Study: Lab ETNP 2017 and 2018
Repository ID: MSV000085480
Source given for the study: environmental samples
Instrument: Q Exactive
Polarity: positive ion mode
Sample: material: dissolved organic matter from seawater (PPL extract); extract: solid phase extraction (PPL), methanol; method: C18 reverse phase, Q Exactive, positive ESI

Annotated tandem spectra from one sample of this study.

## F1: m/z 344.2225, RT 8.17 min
**Intense [30-100%]** 185.096 [C13H13O+] 344.223 [precursor]
**Moderate [10-30%]** 98.060 [C5H8NO+] 157.102 [C12H13+] 202.122 [C13H16NO+] 273.164 [C21H21+] 327.143
**Faint [0-10%]** 83.049 93.070 95.086 [C7H11+] 109.101 123.080 [C8H11O+] 137.096 147.081 159.117 [C12H15+] 163.112 169.101 [C13H13+] 187.112 [C13H15O+] 203.143 [C14H19O+] 204.138 249.146 258.139 267.123 276.150 277.144 291.174 [C21H23O+] 295.154 309.134 309.172 326.178 326.212 [C21H28NO2+]
Call: The ion is C21H30NO3+. Estimated probability 1.00.

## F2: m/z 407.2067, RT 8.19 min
**Intense [30-100%]** 81.070 [C6H9+] 93.070 [C7H9+] 95.049 [C6H7O+] 95.086 [C7H11+] 105.070 [C8H9+] 107.085 [C8H11+] 109.065 [C7H9O+] 119.086 [C9H11+] 121.101 [C9H13+] 123.080 [C8H11O+] 131.086 [C10H11+] 133.101 [C10H13+] 143.086 [C11H11+] 145.102 [C11H13+] 149.096 [C10H13O+] 151.075 [C9H11O2+] 157.101 [C12H13+] 159.117 [C12H15+] 161.096 [C11H13O+] 169.101 [C13H13+] 171.117 [C13H15+] 187.111 [C13H15O+] 199.112 [C14H15O+] 213.127 [C15H17O+] 269.154 [C18H21O2+] 297.148 [C19H21O3+] 311.164 [C20H23O3+] 329.175 [C20H25O4+] 357.171 [C21H25O5+] 371.186 [C22H27O5+] 375.180 [C21H27O6+] 389.199 407.205 [precursor]
**Moderate [10-30%]** 173.096 [C12H13O+] 227.143 [C16H19O+] 390.198
Call: Likely formula C22H30O7 ([M+H]+, ion C22H31O7+). Estimated probability 0.88.

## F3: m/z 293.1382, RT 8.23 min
**Intense [30-100%]** 141.055 [C7H9O3+] 215.107 [C14H15O2+] 233.117 [C14H17O3+] 243.102 [C15H15O3+] 261.112 [C15H17O4+] 293.138 [precursor]
**Moderate [10-30%]** 83.049 [C5H7O+] 97.065 [C6H9O+] 145.101 [C11H13+] 149.060 [C9H9O2+] 159.117 [C12H15+] 165.055 [C9H9O3+] 173.096 [C12H13O+] 181.049 [C9H9O4+] 187.112 [C13H15O+] 193.050 [C10H9O4+] 201.091 [C13H13O2+] 205.122 [C13H17O2+] 219.102 [C13H15O3+] 225.091 [C15H13O2+] 275.128 [C16H19O4+] 275.164 279.122 [C15H19O5+]
**Faint [0-10%]** 93.070 [C7H9+] 109.065 [C7H9O+] 137.060 [C8H9O2+] 153.055 [C8H9O3+] 167.070 [C9H11O3+] 173.132 [C13H17+] 191.070 [C11H11O3+] 201.127 [C14H17O+] 205.086 [C12H13O3+] 215.143 [C15H19O+] 233.154 247.170 261.148
Call: The ion is C16H21O5+. Estimated probability 1.00.

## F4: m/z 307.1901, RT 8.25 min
**Intense [30-100%]** 113.096 [C7H13O+] 155.107 [C9H15O2+]
**Moderate [10-30%]** 95.086 [C7H11+] 97.065 [C6H9O+] 229.159 [C16H21O+] 289.179 [C18H25O3+] 307.190 [precursor]
**Faint [0-10%]** 107.085 [C8H11+] 109.065 [C7H9O+] 119.086 [C9H11+] 121.101 [C9H13+] 123.080 [C8H11O+] 133.101 [C10H13+] 135.080 [C9H11O+] 137.096 [C9H13O+] 145.101 [C11H13+] 149.096 [C10H13O+] 151.075 [C9H11O2+] 159.117 [C12H15+] 161.132 [C12H17+] 171.117 [C13H15+] 173.096 [C12H13O+] 173.133 [C13H17+] 187.112 [C13H15O+] 189.127 [C13H17O+] 191.106 [C12H15O2+] 201.128 [C14H17O+] 201.164 [C15H21+] 203.142 [C14H19O+] 205.123 [C13H17O2+] 215.107 229.123 247.132 261.185 [C17H25O2+] 271.169 [C18H23O2+] 289.144
Call: The ion is C18H27O4+. Estimated probability 1.00.

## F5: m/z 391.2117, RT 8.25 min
**Intense [30-100%]** 149.023 [C8H5O3+] 373.201 [C22H29O5+] 391.214 [precursor]
**Moderate [10-30%]** 93.070 [C7H9+] 107.086 [C8H11+] 133.101 [C10H13+] 147.081 [C10H11O+] 147.117 [C11H15+] 157.102 [C12H13+] 159.117 [C12H15+] 161.096 [C11H13O+] 163.075 [C10H11O2+] 169.101 [C13H13+] 173.096 [C12H13O+] 175.112 [C12H15O+] 229.122 [C15H17O2+] 239.143 [C17H19O+] 253.122 271.169 [C18H23O2+] 281.153 [C19H21O2+] 285.185 [C19H25O2+] 295.169 [C20H23O2+] 299.127 299.164 [C19H23O3+] 299.199 313.143 [C19H21O4+] 313.179 [C20H25O3+] 327.195 [C21H27O3+] 331.154 [C19H23O5+] 331.191 [C20H27O4+] 341.139 341.176 345.208 355.191 [C22H27O4+] 359.187 373.162
Call: The ion is C22H31O6+. Likely class: Prenol lipids. Estimated probability 1.00.

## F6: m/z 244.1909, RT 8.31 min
**Intense [30-100%]** 212.165 [C12H22NO2+]
**Moderate [10-30%]** 149.133 [C11H17+] 166.159 [C11H20N+] 167.143 [C11H19O+]
**Faint [0-10%]** 81.070 [C6H9+] 83.086 [C6H11+] 93.070 [C7H9+] 95.086 97.065 97.101 107.086 [C8H11+] 109.101 111.080 121.101 [C9H13+] 135.117 159.117 [C12H15+] 177.127 184.169 [C11H22NO+] 191.179 194.154 [C12H20NO+] 195.138 213.148
Call: Likely formula C13H25NO3 ([M+H]+, ion C13H26NO3+). Likely class: Fatty Acyls. Estimated probability 1.00.

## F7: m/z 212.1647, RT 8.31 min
**Intense [30-100%]** 149.133 [C11H17+] 166.159 [C11H20N+] 212.165 [precursor]
**Moderate [10-30%]** 81.070 [C6H9+] 83.086 [C6H11+] 93.070 [C7H9+] 95.086 [C7H11+] 107.086 [C8H11+] 111.081 [C7H11O+] 121.101 [C9H13+] 167.143 [C11H19O+]
**Faint [0-10%]** 79.054 [C6H7+] 84.081 [C5H10N+] 85.065 [C5H9O+] 91.072 96.082 [C6H10N+] 97.065 [C6H9O+] 97.102 [C7H13+] 109.101 [C8H13+] 159.117 [C12H15+] 184.169 [C11H22NO+] 194.154 [C12H20NO+]
Call: The ion is C12H22NO2+. Estimated probability 1.00.

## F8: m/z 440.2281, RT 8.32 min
**Intense [30-100%]** 93.070 [C7H9+] 95.086 [C7H11+] 107.085 [C8H11+] 157.101 [C12H13+] 211.148 [C16H19+] 257.154 [C17H21O2+] 267.137 313.143 [C19H21O4+] 317.175 [C19H25O4+] 327.159 [C20H23O4+] 331.154 [C19H23O5+] 345.169 [C20H25O5+] 345.207 349.165 [C19H25O6+] 359.186 [C21H27O5+] 362.233 [C21H32NO4+] 363.179 [C20H27O6+] 373.163 373.203 377.195 [C21H29O6+] 387.179 [C22H27O6+] 387.218 391.175 [C21H27O7+] 404.245 405.187 405.230 422.256 423.203 [C22H31O8+]
**Moderate [10-30%]** 105.070 [C8H9+] 119.086 [C9H11+] 213.127 [C15H17O+] 285.149 299.163 303.159 [C18H23O4+] 355.191 359.148 [C20H23O6+]
Call: The ion is C22H34NO8+. Estimated probability 1.00.

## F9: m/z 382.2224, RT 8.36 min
**Intense [30-100%]** 269.154 [C18H21O2+] 287.164 [C18H23O3+] 301.179 [C19H25O3+] 315.159 [C19H23O4+] 319.191 [C19H27O4+] 329.174 [C20H25O4+] 333.170 [C19H25O5+] 347.185 [C20H27O5+] 365.197 [C20H29O6+]
**Moderate [10-30%]** 107.086 [C8H11+] 119.086 [C9H11+] 133.101 [C10H13+] 135.080 [C9H11O+] 173.096 [C12H13O+] 177.091 [C11H13O2+] 189.091 [C12H13O2+] 217.122 [C14H17O2+] 227.143 231.138 [C15H19O2+] 241.159 [C17H21O+] 243.139 245.154 [C16H21O2+] 255.137 [C17H19O2+] 259.134 259.168 273.148 [C17H21O3+] 273.185 [C18H25O2+] 287.130 291.159 [C17H23O4+] 297.149 [C19H21O3+] 305.138 [C17H21O5+] 305.176 [C18H25O4+] 319.154 [C18H23O5+] 333.133 347.149 365.159
Call: Likely formula C20H28O6 ([M+NH4]+, ion C20H32NO6+). Estimated probability 0.97.

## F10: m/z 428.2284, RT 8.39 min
**Intense [30-100%]** 99.044 [C5H7O2+] 255.138 283.133 [C18H19O3+] 315.159 [C19H23O4+] 329.139 [C19H21O5+] 361.164 [C20H25O6+] 379.175 [C20H27O7+] 393.190 [C21H29O7+]
**Moderate [10-30%]** 133.101 [C10H13+] 145.101 [C11H13+] 157.101 [C12H13+] 203.107 [C13H15O2+] 213.128 [C15H17O+] 223.112 [C16H15O+] 227.143 [C16H19O+] 237.127 241.123 259.134 265.122 [C18H17O2+] 273.149 287.164 [C18H23O3+] 297.149 [C19H21O3+] 301.143 [C18H21O4+] 311.130 319.154 [C18H23O5+] 333.169 [C19H25O5+] 337.164 [C18H25O6+] 343.155 [C20H23O5+] 347.186 [C20H27O5+] 351.180 [C19H27O6+] 365.196 [C20H29O6+] 375.181 [C21H27O6+] 411.206
**Faint [0-10%]** 187.111 [C13H15O+] 195.117 [C15H15+] 257.153
Call: Likely formula C21H30O8 ([M+NH4]+, ion C21H34NO8+). Estimated probability 0.97.

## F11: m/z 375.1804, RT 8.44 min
**Intense [30-100%]** 375.178 [precursor]
**Moderate [10-30%]** 107.086 [C8H11+] 145.101 [C11H13+] 157.102 [C12H13+] 161.096 [C11H13O+] 171.117 [C13H15+] 195.117 [C15H15+] 197.132 [C15H17+] 213.127 [C15H17O+] 237.128 [C17H17O+] 255.138 [C17H19O2+] 269.153 [C18H21O2+] 279.139 297.148 [C19H21O3+] 315.159 [C19H23O4+] 325.144 [C20H21O4+] 329.175 [C20H25O4+] 343.154 [C20H23O5+] 357.169 [C21H25O5+] 357.206
**Faint [0-10%]** 81.070 [C6H9+] 95.085 [C7H11+] 105.070 [C8H9+] 149.096 [C10H13O+] 169.101 [C13H13+] 183.117 [C14H15+] 185.095 [C13H13O+] 187.112 [C13H15O+] 203.107 [C13H15O2+] 209.133 [C16H17+] 227.144 [C16H19O+] 241.157 243.138 [C16H19O2+] 283.133 [C18H19O3+] 297.182 331.188
Call: The ion is C21H27O6+. Estimated probability 1.00.

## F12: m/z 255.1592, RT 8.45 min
**Intense [30-100%]** 195.138 [C12H19O2+]
**Moderate [10-30%]** 109.101 [C8H13+] 139.075 [C8H11O2+] 149.133 [C11H17+] 151.148 [C11H19+]
**Faint [0-10%]** 95.086 [C7H11+] 107.086 111.080 125.096 [C8H13O+] 135.081 [C9H11O+] 137.096 [C9H13O+] 151.112 153.091 167.143 [C11H19O+] 175.148 191.143 193.159 255.159 [precursor]
Call: The ion is C14H23O4+. Estimated probability 0.99.

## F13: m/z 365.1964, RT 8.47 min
**Intense [30-100%]** 81.070 [C6H9+] 93.070 [C7H9+] 95.086 [C7H11+] 107.086 [C8H11+] 109.065 [C7H9O+] 119.086 [C9H11+] 121.101 [C9H13+] 123.080 [C8H11O+] 133.101 [C10H13+] 135.081 [C9H11O+] 141.091 [C8H13O2+] 145.101 [C11H13+] 149.096 [C10H13O+] 157.101 [C12H13+] 159.117 [C12H15+] 161.096 [C11H13O+] 171.117 [C13H15+] 217.122 [C14H17O2+] 227.107 227.144 [C16H19O+] 231.138 [C15H19O2+] 241.159 [C17H21O+] 245.154 [C16H21O2+] 255.138 [C17H19O2+] 269.154 [C18H21O2+] 273.150 287.165 [C18H23O3+] 297.147 301.178 305.175 [C18H25O4+] 315.159 [C19H23O4+] 319.191 [C19H27O4+] 329.174 [C20H25O4+] 333.170 [C19H25O5+] 347.185 [C20H27O5+] 365.198 [precursor]
Call: The ion is C20H29O6+. Estimated probability 0.99.

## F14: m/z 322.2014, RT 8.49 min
**Intense [30-100%]** 287.164 [C18H23O3+]
**Moderate [10-30%]** 305.175 [C18H25O4+] 322.202 [precursor]
**Faint [0-10%]** 83.049 105.070 [C8H9+] 119.086 [C9H11+] 127.075 173.096 187.112 [C13H15O+] 189.128 [C13H17O+] 227.144 [C16H19O+] 241.158 [C17H21O+] 259.169 [C17H23O2+] 269.153 [C18H21O2+] 304.190
Call: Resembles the [M+NH4]+ spectrum of Psilostachyin B (C=C1C(=O)OC2C1CCC(C)=C1CCC(=O)OC12C, m/z 280.1543); the precursor differs by +C3H6. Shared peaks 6, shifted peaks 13. Formula C18H24O4, [M+NH4]+. The scaffold is a hypothesis.

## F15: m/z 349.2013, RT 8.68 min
**Intense [30-100%]** 113.096 [C7H13O+] 155.107 [C9H15O2+] 271.169 [C18H23O2+] 331.190 [C20H27O4+] 349.203 [precursor]
**Moderate [10-30%]** 95.086 [C7H11+] 97.065 [C6H9O+] 105.070 [C8H9+] 107.086 [C8H11+] 109.065 [C7H9O+] 119.086 [C9H11+] 133.101 [C10H13+] 145.101 [C11H13+] 147.117 [C11H15+] 157.101 [C12H13+] 159.117 [C12H15+] 161.096 [C11H13O+] 171.117 [C13H15+] 173.133 [C13H17+] 187.112 [C13H15O+] 197.133 [C15H17+] 215.107 [C14H15O2+] 225.127 229.159 [C16H21O+] 243.138 [C16H19O2+] 257.155 271.133 [C17H19O3+] 285.185 [C19H25O2+] 289.143 [C17H21O4+] 289.180 [C18H25O3+] 299.164 [C19H23O3+] 303.195 [C19H27O3+] 313.179 [C20H25O3+] 317.138 317.175 [C19H25O4+] 331.154
Call: The ion is C20H29O5+. Estimated probability 1.00.

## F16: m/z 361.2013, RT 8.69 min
**Intense [30-100%]** 135.044 [C8H7O2+] 171.117 [C13H15+] 269.154 [C18H21O2+] 283.169 [C19H23O2+] 287.164 [C18H23O3+] 301.180 [C19H25O3+] 315.195 [C20H27O3+] 329.174 [C20H25O4+] 343.191 [C21H27O4+] 361.201 [precursor]
**Moderate [10-30%]** 91.054 [C7H7+] 93.070 [C7H9+] 105.070 [C8H9+] 107.086 [C8H11+] 109.065 [C7H9O+] 133.101 [C10H13+] 157.101 [C12H13+] 159.117 [C12H15+] 161.096 [C11H13O+] 199.112 [C14H15O+] 213.128 [C15H17O+] 223.148 [C17H19+] 227.143 [C16H19O+] 237.164 [C18H21+] 241.122 [C16H17O2+] 251.143 [C18H19O+] 255.139 255.175 [C18H23O+] 283.134 297.148 [C19H21O3+] 297.185 [C20H25O2+] 301.143 [C18H21O4+] 311.164 [C20H23O3+] 315.159 [C19H23O4+] 319.154 [C18H23O5+] 343.153
Call: The ion is C21H29O5+. Estimated probability 1.00.

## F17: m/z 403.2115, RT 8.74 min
**Intense [30-100%]** 403.211 [precursor]
**Moderate [10-30%]** 107.085 [C8H11+] 119.086 [C9H11+] 133.101 [C10H13+] 225.127 [C16H17O+] 311.164 [C20H23O3+] 325.180 [C21H25O3+] 343.190 [C21H27O4+] 353.174 [C22H25O4+] 371.184 [C22H27O5+] 385.200 [C23H29O5+]
**Faint [0-10%]** 81.070 [C6H9+] 93.070 [C7H9+] 95.086 [C7H11+] 105.070 [C8H9+] 109.065 [C7H9O+] 121.101 [C9H13+] 123.080 [C8H11O+] 143.086 [C11H11+] 145.101 [C11H13+] 147.080 [C10H11O+] 159.117 [C12H15+] 171.117 [C13H15+] 185.095 197.132 [C15H17+] 209.133 [C16H17+] 213.127 [C15H17O+] 223.148 [C17H19+] 269.153 [C18H21O2+] 283.168 [C19H23O2+] 297.150 297.184 [C20H25O2+] 307.165 339.195 [C22H27O3+] 357.205 [C22H29O4+] 367.189
Call: The ion is C23H31O6+. Estimated probability 0.98.

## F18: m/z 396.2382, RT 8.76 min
**Intense [30-100%]** 83.049 [C5H7O+] 107.086 [C8H11+] 121.101 [C9H13+] 165.091 [C10H13O2+] 283.168 [C19H23O2+] 301.180 [C19H25O3+] 319.154 [C18H23O5+] 329.174 [C20H25O4+] 333.206 [C20H29O4+] 347.151 347.183 361.163 361.201 [C21H29O5+] 379.172 379.216
**Moderate [10-30%]** 95.049 [C6H7O+] 95.086 [C7H11+] 119.086 [C9H11+] 137.096 [C9H13O+] 139.112 [C9H15O+] 157.101 [C12H13+] 163.112 [C11H15O+] 179.143 [C12H19O+] 259.169 [C17H23O2+] 273.148 287.163 [C18H23O3+] 301.143 [C18H21O4+] 311.164 [C20H23O3+] 315.158 [C19H23O4+] 315.197 319.189 [C19H27O4+] 329.138 333.167 343.191 [C21H27O4+] 378.229 [C21H32NO5+] 396.236 [precursor]
Call: The ion is C21H34NO6+. Estimated probability 1.00.
